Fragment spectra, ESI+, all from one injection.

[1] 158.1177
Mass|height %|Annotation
158.1178|65.7|precursor
140.1069|31.6|C8H14NO+ (H2O lost)
125.0026|30.7|
122.0965|6.0|C8H12N+ (2 H2O lost)
106.9924|7.5|
98.0968|100.0|C6H12N+ (C2H4O2 lost)
97.0080|9.9|
96.0813|6.2|C6H10N+ (C2H6O2 lost)
88.0762|13.1|C4H10NO+ (C4H6O lost)
87.0683|52.5|
86.0605|50.3|C4H8NO+ (C4H8O lost)
81.0704|3.2|
72.0814|11.4|C4H10N+ (C4H6O2 lost)
71.0497|21.2|C4H7O+ (C4H9NO lost)
70.0657|29.4|C4H8N+ (C4H8O2 lost)
-> Likely formula C8H15NO2 ([M+H]+, ion C8H16NO2+). Retention 31 s.

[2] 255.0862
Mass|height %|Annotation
255.0862|3.4|precursor
237.0743|5.6|
219.0651|4.6|C12H11O4+ (2 H2O lost)
195.0641|4.8|
193.0489|5.3|
191.0694|3.3|
177.0737|4.3|
177.0557|4.5|C10H9O3+ (C2H6O3 lost)
153.0540|5.3|C8H9O3+ (C4H6O3 lost)
151.0382|3.3|
129.0548|23.7|C6H9O3+ (C6H6O3 lost)
127.0391|100.0|C6H7O3+ (C6H8O3 lost)
111.0442|4.8|C6H7O2+ (C6H8O4 lost)
85.0287|3.1|
70.0655|3.4|
-> Likely formula C12H14O6 ([M+H]+, ion C12H15O6+). Retention 47 s.

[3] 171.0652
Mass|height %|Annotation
171.0653|31.3|precursor
153.0738|4.5|
153.0542|4.1|C8H9O3+ (H2O lost)
126.0914|5.4|
125.0599|4.2|C7H9O2+ (CH2O2 lost)
117.0184|77.4|C4H5O4+ (C4H6 lost)
114.0914|6.1|
111.0443|4.6|C6H7O2+ (C2H4O2 lost)
100.1123|5.9|
97.0650|4.8|C6H9O+ (C2H2O3 lost)
89.0714|52.3|
86.0968|9.2|
83.0861|15.6|C6H11+ (C2O4 lost)
73.0653|9.2|C4H9O+ (C4H2O3 lost)
72.0814|3.2|
72.0450|50.6|
71.0133|5.3|C3H3O2+ (C5H8O2 lost)
55.0549|100.0|C4H7+ (C4H4O4 lost)
-> Ion formula C8H11O4+; adduct and structure open. Retention 48 s.

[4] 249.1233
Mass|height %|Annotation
249.1227|10.7|precursor
231.1130|18.2|C13H15N2O2+ (H2O lost)
224.1855|13.3|
207.0647|6.6|
203.1183|33.6|C12H15N2O+ (CH2O2 lost)
203.0697|13.0|C12H11O3+ (CH6N2 lost)
189.0538|5.3|
175.1227|5.0|C11H15N2+ (C2H2O3 lost)
175.0865|21.4|C10H11N2O+ (C3H6O2 lost)
161.0596|11.3|C10H9O2+ (C3H8N2O lost)
160.1125|8.7|C11H14N+ (C2H3NO3 lost)
158.0961|10.6|C11H12N+ (C2H5NO3 lost)
156.8598|4.8|
146.0960|4.4|C10H12N+ (C3H5NO3 lost)
146.0605|10.3|C9H8NO+ (C4H9NO2 lost)
139.0390|20.3|C7H7O3+ (C6H10N2 lost)
138.8977|4.8|
133.0648|16.3|C9H9O+ (C4H8N2O2 lost)
120.0812|40.2|C8H10N+ (C5H7NO3 lost)
111.0449|5.2|C6H7O2+ (C7H10N2O lost)
110.0364|19.0|C6H6O2+•
109.0286|6.1|C6H5O2+ (C7H12N2O lost)
105.0700|19.4|C8H9+ (C5H8N2O3 lost)
91.0547|100.0|C7H7+ (C6H10N2O3 lost)
81.0339|7.4|C5H5O+ (C8H12N2O2 lost)
74.0609|6.1|C3H8NO+ (C10H9NO2 lost)
58.0657|7.9|C3H8N+ (C10H9NO3 lost)
56.0502|5.1|C3H6N+ (C10H11NO3 lost)
-> Likely formula C13H16N2O3 ([M+H]+, ion C13H17N2O3+). Retention 51 s.
Ranked candidates for C13H16N2O3 [M+H]+: 3-benzyl-6-(2-hydroxyethyl)piperazine-2,5-dione, O=C1NC(Cc2ccccc2)C(=O)NC1CCO (0.24); 6-benzyl-3-(hydroxymethyl)-3-methylpiperazine-2,5-dione, CC1(CO)NC(=O)C(Cc2ccccc2)NC1=O (0.04); something else (0.72)

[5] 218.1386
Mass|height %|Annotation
194.9427|21.9|
172.0749|7.7|
111.9764|4.8|
104.0705|15.7|C4H10NO2+ (C6H10O2 lost)
87.0443|21.0|C4H7O2+ (C6H13NO2 lost)
86.0604|23.5|C4H8NO+ (C6H12O3 lost)
72.0450|100.0|C3H6NO+ (C7H14O3 lost)
69.0704|5.8|C5H9+ (C5H11NO4 lost)
69.0341|7.5|C4H5O+ (C6H15NO3 lost)
-> Ion formula C10H20NO4+; adduct and structure open. Retention 57 s.

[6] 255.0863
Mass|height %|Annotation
221.2110|16.3|
221.1861|3.4|
181.0854|3.8|
129.0548|22.6|C6H9O3+ (C6H6O3 lost)
127.0391|100.0|C6H7O3+ (C6H8O3 lost)
123.0445|3.9|
116.9667|5.8|
70.0659|3.2|
57.0342|5.5|C3H5O+ (C9H10O5 lost)
-> Ion formula C12H15O6+; adduct and structure open. Retention 69 s.

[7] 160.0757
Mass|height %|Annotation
160.0757|100.0|precursor
158.1406|2.0|
147.9632|2.6|
142.0652|8.3|C10H8N+ (H2O lost)
132.0809|32.7|C9H10N+ (CO lost)
132.0445|15.2|C8H6NO+ (C2H4 lost)
131.9742|2.6|
119.0484|2.1|
118.0734|2.3|
118.0659|9.9|C8H8N+ (C2H2O lost)
115.0546|3.2|C9H7+ (CH3NO lost)
113.9639|1.9|
81.9616|1.8|
72.0814|4.0|
72.0450|2.2|C3H6NO+ (C7H4 lost)
71.0861|2.8|
69.0705|11.8|
58.0740|2.1|
57.0705|3.0|
56.9353|2.7|
55.9349|3.1|
-> Ion formula C10H10NO+; adduct and structure open. Retention 97 s.

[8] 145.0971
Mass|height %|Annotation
145.0962|4.2|precursor
128.0493|7.5|
127.0536|3.3|
127.0391|12.9|
122.0192|6.6|
121.9665|3.7|
117.0701|41.5|
115.0544|3.5|
103.0543|3.2|
100.1123|7.6|
100.0762|27.7|C5H10NO+ (CH3NO lost)
99.0444|67.7|C5H7O2+ (CH6N2 lost)
97.0283|4.7|
91.0540|3.2|
85.0287|4.0|
83.0733|8.4|
82.0656|7.4|C5H8N+ (CH5NO2 lost)
81.0338|7.2|C5H5O+ (CH8N2O lost)
71.0497|27.4|C4H7O+ (C2H6N2O lost)
70.0657|3.2|
59.0498|100.0|C3H7O+ (C3H6N2O lost)
58.0291|3.3|
57.0704|3.7|
56.9654|15.7|
55.0549|8.3|C4H7+ (C2H6N2O2 lost)
53.0394|5.0|C4H5+ (C2H8N2O2 lost)
-> Ion formula C6H13N2O2+; adduct and structure open. Retention 109 s.

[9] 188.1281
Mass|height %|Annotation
167.0554|45.6|
149.0448|8.8|
142.1226|9.2|C8H16NO+ (CH2O2 lost)
118.0864|21.6|C5H12NO2+ (C4H6O lost)
72.0814|100.0|C4H10N+ (C5H8O3 lost)
71.0497|10.1|C4H7O+ (C5H11NO2 lost)
55.0548|3.7|
-> Likely formula C9H17NO3 ([M+H]+, ion C9H18NO3+). Likely class: Carboxylic acids and derivatives. Retention 112 s.
Ranked candidates for C9H17NO3 [M+H]+: 3-methyl-2-(2-methylpropanoylamino)butanoic acid, CC(C)C(=O)NC(C(=O)O)C(C)C (0.07); 2-(butanoylamino)pentanoic acid, CCCC(=O)NC(CCC)C(=O)O (0.03); something else (0.90)

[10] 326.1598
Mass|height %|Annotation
326.1597|11.3|precursor
249.2256|5.7|
224.0996|8.8|
224.0797|7.5|
182.1178|100.0|C10H16NO2+ (C6H8O4 lost)
169.0066|5.3|
165.1681|5.6|
164.1068|10.4|C10H14NO+ (C6H10O5 lost)
140.8605|4.7|
136.1119|28.7|C9H14N+ (C7H10O6 lost)
119.0856|9.0|C9H11+
93.0706|6.9|C7H9+
52.0345|5.1|
-> Likely formula C16H23NO6 ([M+H]+, ion C16H24NO6+). Retention 114 s.
Ranked candidates for C16H23NO6 [M+H]+: Monocrotaline, CC1C(=O)OC2CCN3CC=C(COC(=O)C(C)(O)C1(C)O)C23 (0.21); something else (0.79)

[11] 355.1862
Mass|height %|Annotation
355.1859|39.8|precursor
337.1740|8.8|
319.1655|47.3|C17H23N2O4+ (2 H2O lost)
309.1804|78.7|C16H25N2O4+ (CH2O2 lost)
285.0085|8.9|
235.1071|6.5|
230.1369|5.2|
223.9465|10.8|
223.1435|13.4|C12H19N2O2+ (C5H8O4 lost)
221.1275|11.2|
212.1278|75.9|C11H18NO3+ (C6H9NO3 lost)
211.1440|100.0|C11H19N2O2+ (C6H8O4 lost)
211.1204|4.6|
209.1297|5.1|C11H17N2O2+ (C6H10O4 lost)
194.1175|53.1|C11H16NO2+ (C6H11NO4 lost)
167.0821|17.1|C8H11N2O2+ (C9H16O4 lost)
166.1226|10.2|C10H16NO+ (C7H11NO5 lost)
164.1064|4.5|C10H14NO+ (C7H13NO5 lost)
139.0865|19.5|C7H11N2O+
138.0553|5.2|C7H8NO2+
127.0386|4.6|C6H7O3+
99.0439|4.5|C5H7O2+
98.0607|5.8|C5H8NO+
97.0287|21.7|C5H5O2+
91.0577|16.5|
86.0969|19.0|C5H12N+
81.0340|4.8|C5H5O+
70.0658|27.6|C4H8N+
-> Likely formula C17H26N2O6 ([M+H]+, ion C17H27N2O6+). Retention 117 s.
Ranked candidates for C17H26N2O6 [M+H]+: CC(C)CC1C(=O)N2CCCC2C2(O)OC(C(=O)O)(C(C)C)C(=O)N12 (0.48); something else (0.52)

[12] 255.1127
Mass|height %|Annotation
255.1128|71.8|precursor
237.1022|100.0|C15H13N2O+ (H2O lost)
209.1075|34.2|C14H13N2+ (CH2O2 lost)
163.0749|9.2|C10H11O2+ (C5H4N2 lost)
145.0649|6.1|C10H9O+ (C5H6N2O lost)
135.0807|10.4|C9H11O+ (C6H4N2O lost)
127.0391|3.4|
123.0444|5.2|C7H7O2+ (C8H8N2 lost)
119.0490|3.3|
117.0702|11.2|C9H9+ (C6H6N2O2 lost)
107.0497|3.2|
97.0290|6.8|C5H5O2+ (C10H10N2 lost)
93.0702|3.4|
91.0544|6.2|C7H7+ (C8H8N2O2 lost)
81.0341|12.0|C5H5O+ (C10H10N2O lost)
79.0546|4.4|C6H7+ (C9H8N2O2 lost)
-> Likely formula C15H14N2O2 ([M+H]+, ion C15H15N2O2+). Retention 125 s.
Ranked candidates for C15H14N2O2 [M+H]+: Oxopropaline G, Cc1cnc(C(=O)CCO)c2[nH]c3ccccc3c12 (0.09); O=C(O)CCCc1nccc2c1[nH]c1ccccc12 (in silico) (0.06); 3-benzo[g]quinoxalin-3-ylpropane-1,2-diol, OCC(O)Cc1cnc2cc3ccccc3cc2n1 (0.04); Cc1cc(CO)[nH]c1C=C1C(=O)Nc2ccccc21 (0.03); CC(O)c1cccc2nc3c(CO)cccc3nc12 (in silico) (0.03); something else (0.75)

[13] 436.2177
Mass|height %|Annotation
256.1545|31.2|C13H22NO4+ (C6H12O6 lost)
224.2034|16.1|
215.2197|5.9|
190.0098|7.8|
184.9037|5.9|
175.2098|5.9|
160.0969|25.9|C7H14NO3+
145.0494|6.3|C6H9O4+
142.0863|100.0|C7H12NO2+
127.0390|8.1|C6H7O3+
85.0289|15.4|C4H5O2+
-> Ion formula C19H34NO10+; adduct and structure open. Retention 127 s.

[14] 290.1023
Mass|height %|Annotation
290.1022|100.0|precursor
272.0912|11.0|C15H14NO4+ (H2O lost)
262.1075|11.4|C14H16NO4+ (CO lost)
254.0819|4.5|C15H12NO3+ (2 H2O lost)
234.1119|4.0|C13H16NO3+ (C2O2 lost)
230.0801|7.8|
226.0856|7.7|
224.2067|11.1|
219.0876|8.3|
218.0813|4.1|C12H12NO3+ (C3H4O2 lost)
216.0647|16.1|
202.0864|10.2|C12H12NO2+ (C3H4O3 lost)
191.0939|6.4|C11H13NO2+•
190.0863|37.6|C11H12NO2+ (C4H4O3 lost)
177.0776|7.3|
176.0703|11.9|C10H10NO2+ (C5H6O3 lost)
174.0918|4.5|C11H12NO+ (C4H4O4 lost)
172.0761|7.6|C11H10NO+ (C4H6O4 lost)
164.1061|6.7|
164.0697|6.6|
162.8301|4.5|
146.0957|4.5|C10H12N+ (C5H4O5 lost)
121.0642|9.9|C8H9O+ (C7H7NO4 lost)
110.0598|5.6|C6H8NO+ (C9H8O4 lost)
-> Ion formula C15H16NO5+; adduct and structure open. Retention 133 s.

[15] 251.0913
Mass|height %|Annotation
251.0912|62.3|precursor
233.0794|3.4|
207.0651|100.0|C11H11O4+ (C2H4O lost)
189.0544|9.9|C11H9O3+ (C2H6O2 lost)
179.0706|4.9|C10H11O3+ (C3H4O2 lost)
161.0596|17.4|C10H9O2+ (C3H6O3 lost)
151.0750|4.6|C9H11O2+ (C4H4O3 lost)
83.0133|4.6|C4H3O2+ (C9H12O3 lost)
59.0498|6.2|C3H7O+ (C10H8O4 lost)
-> Likely formula C13H14O5 ([M+H]+, ion C13H15O5+). Retention 133 s.

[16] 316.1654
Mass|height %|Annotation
298.1566|25.2|C17H20N3O2+ (H2O lost)
288.1704|67.5|C16H22N3O2+ (CO lost)
270.1628|3.2|
256.1179|7.3|
243.1491|12.6|C15H19N2O+ (C2H3NO2 lost)
229.0969|21.5|C13H13N2O2+ (C4H9NO lost)
221.0957|4.8|C16H13O+ (CH9N3O2 lost)
221.0698|8.0|
207.1129|70.8|C11H15N2O2+ (C6H7NO lost)
202.0863|15.1|C12H12NO2+ (C5H10N2O lost)
191.1190|3.9|
179.1178|100.0|C10H15N2O+ (C7H7NO2 lost)
179.0815|15.5|C9H11N2O2+ (C8H11NO lost)
174.0920|7.7|C11H12NO+ (C6H10N2O2 lost)
173.1070|5.6|C11H13N2+ (C6H9NO3 lost)
163.1232|6.0|C10H15N2+ (C7H7NO3 lost)
154.0737|3.7|
151.0865|4.3|C8H11N2O+ (C9H11NO2 lost)
148.1121|21.6|C10H14N+ (C7H8N2O3 lost)
146.0964|23.9|C10H12N+ (C7H10N2O3 lost)
134.0964|11.0|C9H12N+ (C8H10N2O3 lost)
125.0707|3.2|
125.0596|3.8|
96.0813|28.0|C6H10N+
84.0809|3.4|
82.0658|20.7|C5H8N+
74.0969|3.0|
70.0658|34.6|C4H8N+
-> Likely formula C17H21N3O3 ([M+H]+, ion C17H22N3O3+). Retention 136 s.

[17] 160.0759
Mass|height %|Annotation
160.0756|58.1|precursor
132.0810|39.0|C9H10N+ (CO lost)
131.0733|7.8|
130.0655|4.2|C9H8N+ indolylmethyl (quinolinium)
118.0654|100.0|C8H8N+ (C2H2O lost)
117.0575|7.8|
72.0815|3.1|
-> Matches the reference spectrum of Indole-3-acetaldehyde. Formula C10H9NO, ion [M+H]+, structure O=CCc1c[nH]c2ccccc12. Class: Indoles and derivatives. Retention 138 s.

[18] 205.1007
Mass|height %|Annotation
205.1026|18.3|precursor
182.0021|4.6|
177.0909|4.2|
159.0807|4.3|
149.0742|45.7|C5H13N2OS+ (C3H4O lost)
135.0803|3.3|
134.0638|13.8|C5H12NOS+ (C3H5NO lost)
132.0477|22.1|C5H10NOS+ (C3H7NO lost)
131.0638|8.7|C5H11N2S+ (C3H6O2 lost)
128.0707|100.0|C6H10NO2+ (C2H7NS lost)
120.0480|10.3|C4H10NOS+ (C4H7NO lost)
117.0372|15.3|C5H9OS+ (C3H8N2O lost)
114.0375|11.0|C5H8NS+ (C3H9NO2 lost)
103.0217|3.1|
102.0376|12.4|C4H8NS+ (C4H9NO2 lost)
91.0547|11.5|C7H7+ (CH10N2O2S lost)
86.0607|25.2|C4H8NO+ (C4H9NOS lost)
78.0378|20.7|C2H8NS+ (C6H9NO2 lost)
72.0450|25.0|C3H6NO+ (C5H11NOS lost)
57.0342|26.3|C3H5O+ (C5H12N2OS lost)
-> Likely formula C8H16N2O2S ([M+H]+, ion C8H17N2O2S+). Likely class: Carboxylic acids and derivatives. Retention 139 s.
Ranked candidates for C8H16N2O2S [M+H]+: CCC(=O)NCCC(=O)NCCS (in silico) (0.10); something else (0.90)

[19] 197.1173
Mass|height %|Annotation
197.1155|78.6|precursor
179.1065|100.0|C11H15O2+ (H2O lost)
179.0703|5.4|
169.1322|6.3|
161.0963|33.3|C11H13O+ (2 H2O lost)
155.0702|4.9|
151.1118|5.7|C10H15O+ (CH2O2 lost)
151.0757|8.6|C9H11O2+ (C2H6O lost)
137.0962|4.4|C9H13O+ (C2H4O2 lost)
137.0595|4.5|C8H9O2+ (C3H8O lost)
135.1167|56.7|C10H15+ (CH2O3 lost)
133.1012|55.8|C10H13+ (CH2O2 + H2O lost)
133.0649|6.5|
123.0805|4.0|C8H11O+ (C3H6O2 lost)
123.0440|9.9|C7H7O2+ (C4H10O lost)
121.0651|4.7|C8H9O+ (C3H8O2 lost)
119.0857|4.6|C9H11+ (C2H6O3 lost)
109.1012|4.1|C8H13+ (C3H4O3 lost)
109.0650|7.3|C7H9O+ (C4H8O2 lost)
107.0858|50.3|C8H11+ (C3H6O3 lost)
105.0703|10.1|C8H9+ (C3H8O3 lost)
95.0861|4.3|C7H11+ (C4H6O3 lost)
95.0496|5.3|C6H7O+ (C5H10O2 lost)
93.0704|12.6|C7H9+ (C4H8O3 lost)
91.0543|4.6|C7H7+ (C4H10O3 lost)
81.0710|3.9|C6H9+ (C5H8O3 lost)
72.0813|13.3|
70.0657|7.7|
-> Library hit: Loliolide; C11H16O3; [M+H]+; CC1(C)CC(O)CC2(C)OC(=O)C=C12. Class: Organoheterocyclic compounds / Benzofurans. Retention 140 s.

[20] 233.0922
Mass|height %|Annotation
233.0931|100.0|precursor
221.7903|8.0|
215.0821|52.3|C12H11N2O2+ (H2O lost)
202.0753|8.4|
197.0702|21.0|
187.0880|37.5|
185.0708|52.0|C11H9N2O+ (CH4O2 lost)
177.0909|7.5|C11H13O2+ (CN2O lost)
174.0787|62.5|C10H10N2O+•
173.0715|47.8|C10H9N2O+ (C2H4O2 lost)
165.0654|10.1|C8H9N2O2+ (C4H4O lost)
161.0706|17.0|C9H9N2O+ (C3H4O2 lost)
159.0550|17.1|C9H7N2O+ (C3H6O2 lost)
145.0648|10.0|C10H9O+ (C2H4N2O2 lost)
131.0849|6.0|C10H11+ (C2H2N2O3 lost)
123.0658|6.4|
121.0284|12.1|C7H5O2+ (C5H8N2O lost)
91.0546|13.9|C7H7+ (C5H6N2O3 lost)
69.0703|16.8|C5H9+ (C7H4N2O3 lost)
55.9350|8.5|
-> Ion formula C12H13N2O3+; adduct and structure open. Retention 142 s.
Ranked candidates for C12H14N2O4 [M+H-H2O]+: 2-(furan-2-yl)-5-(2S,3S,4-trihydroxybutyl)pyrazine, OCC(O)C(O)Cc1cnc(-c2ccco2)cn1 (0.16); 2-(furan-2-yl)-6-(2S,3S,4-trihydroxybutyl)pyrazine, OCC(O)C(O)Cc1cncc(-c2ccco2)n1 (0.09); OCC(O)C(O)C(O)c1cnc2ccccc2n1 (0.05); something else (0.70)

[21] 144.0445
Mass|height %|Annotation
144.0445|100.0|precursor
134.0602|10.7|
132.0444|1.5|
127.9426|1.0|
122.8329|1.0|
116.0497|29.1|C8H6N+ (CO lost)
92.0499|1.3|
89.0390|6.6|C7H5+ (C2HNO lost)
88.0765|1.7|
73.0288|1.7|
70.0660|1.1|
65.0391|2.0|
-> Ion formula C9H6NO+; adduct and structure open. Retention 147 s.

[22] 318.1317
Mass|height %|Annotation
318.1315|85.2|precursor
303.3259|4.7|
300.1636|4.6|
300.1206|98.8|C15H19NNaO4+ (H2O lost)
290.1868|8.4|
290.1412|4.7|
272.1274|5.4|
230.1174|26.9|C14H16NO2+ (CH5NaO3 lost)
228.1009|6.7|C12H15NNaO2+ (C3H6O3 lost)
221.1041|5.0|
220.1940|6.7|
220.1680|16.1|
216.1018|10.8|C13H14NO2+ (C2H7NaO3 lost)
209.1294|7.1|
204.1001|9.4|C10H15NNaO2+ (C5H6O3 lost)
200.1072|14.8|C13H14NO+ (C2H7NaO4 lost)
188.1069|11.0|C12H14NO+ (C3H7NaO4 lost)
181.1333|9.2|
146.0962|9.8|C10H12N+ (C5H9NaO5 lost)
136.1122|3.6|
121.0649|100.0|C8H9O+ (C7H12NNaO4 lost)
110.0607|4.4|C6H8NO+
103.0393|8.3|C4H7O3+
96.0812|8.2|C6H10N+
82.0657|10.8|C5H8N+
74.0970|15.3|C4H12N+
61.9792|3.6|
-> Ion formula C15H21NNaO5+; adduct and structure open. Another ion of the same compound would help confirm this. Retention 147 s.

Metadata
The study covers: Botrytis cinerea, Bacillus subtilis
MS platform: Q Exactive HF
Method: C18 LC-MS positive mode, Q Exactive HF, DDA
Project: Botrytis-Bacillus - Interaction
Repository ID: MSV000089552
